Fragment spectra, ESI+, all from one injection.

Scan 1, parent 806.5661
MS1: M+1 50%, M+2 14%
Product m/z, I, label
86.0967, 4.68, C5H12N+
91.9521, 1.27, 
125.0004, 1.13, 
146.9819, 1.75, 
184.0740, 100.00, C5H15NO4P+
ID: Level 3: PC 38:6 | C46H80NO8P | [M+H]+. Only the total of carbons and double bonds is known. RT 7.9 min. Collision energy 27.5.

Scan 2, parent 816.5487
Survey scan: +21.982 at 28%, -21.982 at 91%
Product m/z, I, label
91.9485, 22.19, 
91.9544, 17.79, 
152.1330, 10.21, 
184.0741, 100.00, 
405.4439, 10.86, C29H57+
ID: The ion is C45H80NNaO8P+. Likely class: Glycerophospholipids. This ion alone may not settle the call. RT 7.9 min. Collision energy 27.5.

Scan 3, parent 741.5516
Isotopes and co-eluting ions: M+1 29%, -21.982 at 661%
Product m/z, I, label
62.0536, 5.32, 
76.0855, 4.44, 
86.0966, 28.34, C5H12N+
91.9485, 23.52, 
91.9549, 15.53, 
146.9820, 11.40, C2H5NaO4P+
184.0741, 6.35, 
314.8274, 4.28, 
349.8420, 4.75, 
558.4874, 100.00, 
682.4796, 39.21, C36H70NNaO7P+ (loss of C3H9N)
ID: Likely formula C39H79N2O7P ([M+Na]+, ion C39H79N2NaO7P+). Likely class: Sphingolipids. RT 7.9 min. Collision energy 27.5.

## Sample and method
Sample origin: Mus musculus
Mass spectrometer: Thermo Q Exactive Orbitrap
Material: blood plasma
Medium: control diet
Treatment: vehicle
Run details: diet: ctrl; chromatography: Reversed phase; Thermo Acclaim C30 (150 x 2.1mm,3um); sample source: Plasma
Title: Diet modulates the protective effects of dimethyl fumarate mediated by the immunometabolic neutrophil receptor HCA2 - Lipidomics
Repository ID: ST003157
